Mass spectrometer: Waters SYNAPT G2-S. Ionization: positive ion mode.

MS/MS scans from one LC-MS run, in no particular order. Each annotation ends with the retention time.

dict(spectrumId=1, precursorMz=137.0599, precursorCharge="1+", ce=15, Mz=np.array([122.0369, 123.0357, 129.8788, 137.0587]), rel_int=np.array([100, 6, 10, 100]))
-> Ion formula C8H9O2+; adduct and structure open. Retention time: 135 s.

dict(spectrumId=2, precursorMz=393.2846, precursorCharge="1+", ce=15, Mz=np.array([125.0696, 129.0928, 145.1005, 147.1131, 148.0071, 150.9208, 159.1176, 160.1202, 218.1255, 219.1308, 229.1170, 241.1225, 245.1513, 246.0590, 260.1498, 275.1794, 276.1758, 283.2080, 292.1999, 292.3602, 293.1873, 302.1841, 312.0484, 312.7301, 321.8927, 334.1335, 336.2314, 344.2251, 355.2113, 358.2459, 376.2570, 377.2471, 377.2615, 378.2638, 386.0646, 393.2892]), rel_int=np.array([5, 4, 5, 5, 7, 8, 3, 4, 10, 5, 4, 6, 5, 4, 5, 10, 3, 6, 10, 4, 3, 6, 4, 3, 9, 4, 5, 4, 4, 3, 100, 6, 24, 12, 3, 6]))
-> Ion formula C21H37N4O3+; adduct and structure open. Another ion of the same compound would help confirm this. Retention time: 462 s.
Assigned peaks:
- 393.2892 C21H37N4O3+ (precursor)
- 376.2570 C21H34N3O3+ loss of NH3
- 292.1999 C16H26N3O2+
- 147.1131 C6H15N2O2+
- 145.1005 C11H13+

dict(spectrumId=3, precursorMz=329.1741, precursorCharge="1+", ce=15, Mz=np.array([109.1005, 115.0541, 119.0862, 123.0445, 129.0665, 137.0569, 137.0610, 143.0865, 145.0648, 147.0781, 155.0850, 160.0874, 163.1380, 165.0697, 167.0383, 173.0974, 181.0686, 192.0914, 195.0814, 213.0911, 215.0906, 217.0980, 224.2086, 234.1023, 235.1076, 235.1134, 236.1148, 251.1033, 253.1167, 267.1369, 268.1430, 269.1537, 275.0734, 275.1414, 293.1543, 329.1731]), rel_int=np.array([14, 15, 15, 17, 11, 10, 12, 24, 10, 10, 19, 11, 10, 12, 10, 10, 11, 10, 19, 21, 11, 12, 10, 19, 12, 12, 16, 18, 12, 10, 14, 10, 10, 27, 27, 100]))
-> Ion formula C20H25O4+; adduct and structure open. Retention time: 361 s.
Assigned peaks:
- 329.1731 C20H25O4+ (precursor)
- 293.1543 C20H21O2+ loss of 2 H2O
- 275.1414 C20H19O+ loss of 3 H2O
- 269.1537 C18H21O2+ loss of C2H4O2
- 267.1369 C18H19O2+ loss of C2H6O2
- 235.1134 C17H15O+ loss of C3H10O3
- 213.0911 C14H13O2+
- 195.0814 C14H11O+
- 173.0974 C12H13O+
- 165.0697 C13H9+
- 155.0850 C12H11+
- 145.0648 C10H9O+
- 143.0865 C11H11+
- 137.0610 C8H9O2+
- 123.0445 C7H7O2+
- 119.0862 C9H11+
- 115.0541 C9H7+
- 109.1005 C8H13+

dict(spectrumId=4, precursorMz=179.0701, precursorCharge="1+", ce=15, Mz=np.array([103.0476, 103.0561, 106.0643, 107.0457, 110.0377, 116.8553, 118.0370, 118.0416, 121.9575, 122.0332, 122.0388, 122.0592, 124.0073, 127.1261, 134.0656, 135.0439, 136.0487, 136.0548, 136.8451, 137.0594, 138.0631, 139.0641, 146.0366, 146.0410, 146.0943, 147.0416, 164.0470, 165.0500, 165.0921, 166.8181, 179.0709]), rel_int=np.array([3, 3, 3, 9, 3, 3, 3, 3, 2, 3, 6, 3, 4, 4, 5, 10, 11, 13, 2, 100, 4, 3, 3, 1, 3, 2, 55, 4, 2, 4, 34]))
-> Ion formula C10H11O3+; adduct and structure open. Retention time: 136 s.
Possible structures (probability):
- 4Hydroxy3MEthoxyPhenylPropionic acid, COc1cc(CCC(=O)O)ccc1O as [M+H-H2O]+ 0.25
- 3-(3-hydroxy-4-methoxyphenyl)prop-1-en-1-one, COc1ccc(CC=C=O)cc1O as [M+H]+ 0.05
- not listed 0.70
Assigned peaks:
- 179.0709 C10H11O3+ (precursor)
- 137.0594 C8H9O2+ loss of C2H2O
- 135.0439 C8H7O2+ loss of C2H4O

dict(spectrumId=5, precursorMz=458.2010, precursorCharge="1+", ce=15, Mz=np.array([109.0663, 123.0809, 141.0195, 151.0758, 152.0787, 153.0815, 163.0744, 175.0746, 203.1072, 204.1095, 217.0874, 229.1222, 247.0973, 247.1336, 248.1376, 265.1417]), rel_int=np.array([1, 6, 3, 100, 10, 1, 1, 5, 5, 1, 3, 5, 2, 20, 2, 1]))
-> C21H32NO10+; most likely C21H28O10 as [M+NH4]+. No structure assigned. Likely class: Organooxygen compounds. Retention time: 326 s.
Possible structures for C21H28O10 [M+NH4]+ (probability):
- gamma-CEHC glucuronide, Cc1c(OC2OC(C(=O)O)C(O)C(O)C2O)cc2c(c1C)OC(C)(CCC(=O)O)CC2 0.45
- not listed 0.55
Assigned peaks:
- 247.1336 C15H19O3+
- 229.1222 C15H17O2+
- 203.1072 C13H15O2+
- 175.0746 C11H11O2+
- 151.0758 C9H11O2+
- 123.0809 C8H11O+

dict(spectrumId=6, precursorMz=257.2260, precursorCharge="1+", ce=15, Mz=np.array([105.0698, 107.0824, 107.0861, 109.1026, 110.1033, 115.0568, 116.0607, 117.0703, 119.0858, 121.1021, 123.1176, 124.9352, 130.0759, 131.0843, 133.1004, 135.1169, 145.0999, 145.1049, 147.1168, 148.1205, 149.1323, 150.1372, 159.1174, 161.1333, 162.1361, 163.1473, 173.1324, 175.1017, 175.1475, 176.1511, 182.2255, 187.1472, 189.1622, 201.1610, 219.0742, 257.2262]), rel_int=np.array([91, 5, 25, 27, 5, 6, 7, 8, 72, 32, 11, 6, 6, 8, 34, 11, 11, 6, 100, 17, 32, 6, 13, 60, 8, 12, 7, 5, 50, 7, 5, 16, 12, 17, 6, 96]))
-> Ion formula C19H29+; adduct and structure open. Retention time: 414 s.
Possible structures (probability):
- Androstane-3,17-diol, CC12CCC3C(CCC4CC(O)CCC43C)C1CCC2O as [M+H-2H2O]+ 0.16
- CC12CCCC1C1CC=C3CC(O)CCC3(C)C1CC2 as [M+H-H2O]+ 0.09
- CC12CCCC=C1CCC1C2CCC2(C)C(O)CCC12 as [M+H-H2O]+ 0.09
- not listed 0.66
Assigned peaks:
- 257.2262 C19H29+ (precursor)
- 187.1472 C14H19+ loss of C5H10
- 175.1475 C13H19+ loss of C6H10
- 173.1324 C13H17+ loss of C6H12
- 163.1473 C12H19+ loss of C7H10
- 161.1333 C12H17+ loss of C7H12
- 159.1174 C12H15+ loss of C7H14
- 149.1323 C11H17+
- 147.1168 C11H15+
- 135.1169 C10H15+
- 133.1004 C10H13+
- 131.0843 C10H11+
- 123.1176 C9H15+
- 121.1021 C9H13+
- 119.0858 C9H11+
- 117.0703 C9H9+
- 109.1026 C8H13+
- 107.0861 C8H11+
- 105.0698 C8H9+

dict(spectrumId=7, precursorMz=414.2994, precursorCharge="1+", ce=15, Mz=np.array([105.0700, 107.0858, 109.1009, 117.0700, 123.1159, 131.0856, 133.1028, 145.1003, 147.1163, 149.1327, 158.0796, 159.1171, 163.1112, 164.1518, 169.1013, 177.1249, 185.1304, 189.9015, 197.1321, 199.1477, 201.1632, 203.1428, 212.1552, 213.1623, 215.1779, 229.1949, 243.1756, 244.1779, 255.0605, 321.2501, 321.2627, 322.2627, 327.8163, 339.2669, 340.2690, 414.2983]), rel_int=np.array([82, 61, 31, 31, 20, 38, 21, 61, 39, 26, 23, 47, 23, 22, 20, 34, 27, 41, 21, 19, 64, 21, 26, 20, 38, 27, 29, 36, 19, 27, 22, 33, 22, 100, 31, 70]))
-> glycodeoxycholic acid, CC(CCC(=O)NCC(=O)O)C1CCC2C3CCC4CC(O)CCC4(C)C3CC(O)C12C or a close isomer (C26H43NO5, [M+H-2H2O]+). Likely class: Steroids and steroid derivatives. Retention time: 429 s.
Possible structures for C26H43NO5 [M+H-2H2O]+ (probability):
- glycodeoxycholic acid, CC(CCC(=O)NCC(=O)O)C1CCC2C3CCC4CC(O)CCC4(C)C3CC(O)C12C 0.44
- Glycoursodeoxycholic acid, CC(CCC(=O)NCC(=O)O)C1CCC2C3C(O)CC4CC(O)CCC4(C)C3CCC12C 0.14
- not listed 0.42
Assigned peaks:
- 414.2983 C26H40NO3+ (precursor)
- 339.2669 C24H35O+ loss of C2H5NO2
- 243.1756 C17H23O+
- 229.1949 C17H25+
- 215.1779 C16H23+
- 213.1623 C16H21+
- 203.1428 C14H19O+
- 201.1632 C15H21+
- 199.1477 C15H19+
- 197.1321 C15H17+
- 169.1013 C13H13+
- 163.1112 C11H15O+
- 159.1171 C12H15+
- 149.1327 C11H17+
- 147.1163 C11H15+
- 145.1003 C11H13+
- 131.0856 C10H11+
- 123.1159 C9H15+
- 117.0700 C9H9+
- 109.1009 C8H13+
- 107.0858 C8H11+
- 105.0700 C8H9+

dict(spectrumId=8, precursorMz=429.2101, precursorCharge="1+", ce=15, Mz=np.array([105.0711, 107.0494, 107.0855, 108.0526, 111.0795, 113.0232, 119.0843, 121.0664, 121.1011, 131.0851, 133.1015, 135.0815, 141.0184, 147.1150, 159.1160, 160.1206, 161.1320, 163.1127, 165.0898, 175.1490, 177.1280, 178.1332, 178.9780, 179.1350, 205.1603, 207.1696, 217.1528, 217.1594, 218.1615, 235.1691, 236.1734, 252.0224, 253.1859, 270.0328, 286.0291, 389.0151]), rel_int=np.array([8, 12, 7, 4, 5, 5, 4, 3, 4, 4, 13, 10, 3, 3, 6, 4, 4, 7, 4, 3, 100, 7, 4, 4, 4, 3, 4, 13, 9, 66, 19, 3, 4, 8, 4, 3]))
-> C21H33O9+; most likely C21H32O9 as [M+H]+. No structure assigned. Retention time: 168 s.
Assigned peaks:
- 235.1691 C15H23O2+
- 217.1594 C15H21O+
- 205.1603 C14H21O+
- 177.1280 C12H17O+
- 165.0898 C10H13O2+
- 163.1127 C11H15O+
- 159.1160 C12H15+
- 135.0815 C9H11O+
- 133.1015 C10H13+
- 113.0232 C5H5O3+
- 111.0795 C7H11O+
- 107.0855 C8H11+
- 107.0494 C7H7O+
- 105.0711 C8H9+

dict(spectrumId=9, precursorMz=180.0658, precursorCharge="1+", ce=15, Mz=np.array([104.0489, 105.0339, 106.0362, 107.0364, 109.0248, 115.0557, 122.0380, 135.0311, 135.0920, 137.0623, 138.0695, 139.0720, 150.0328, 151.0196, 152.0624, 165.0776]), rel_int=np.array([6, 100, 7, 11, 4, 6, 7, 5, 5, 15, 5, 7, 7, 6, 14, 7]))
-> Ion formula C9H10NO3+; adduct and structure open. Retention time: 143 s.
Assigned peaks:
- 105.0339 C7H5O+ loss of C2H5NO2
- 104.0489 C7H6N+ loss of C2H4O3

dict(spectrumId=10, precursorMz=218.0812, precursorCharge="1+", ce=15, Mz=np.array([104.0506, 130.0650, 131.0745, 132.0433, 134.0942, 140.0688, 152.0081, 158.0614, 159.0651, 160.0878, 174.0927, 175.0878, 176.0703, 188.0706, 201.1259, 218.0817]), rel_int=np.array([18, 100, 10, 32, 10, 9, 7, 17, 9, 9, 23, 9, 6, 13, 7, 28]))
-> C12H12NO3+; most likely C12H11NO3 as [M+H]+. No structure assigned. Retention time: 87 s.
Assigned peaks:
- 218.0817 C12H12NO3+ (precursor)
- 188.0706 C11H10NO2+ loss of CH2O
- 176.0703 C10H10NO2+ loss of C2H2O
- 174.0927 C11H12NO+ loss of CO2
- 158.0614 C10H8NO+ loss of C2H4O2
- 132.0433 C8H6NO+ loss of C4H6O2
- 130.0650 C9H8N+ loss of C3H4O3
- 104.0506 C7H6N+
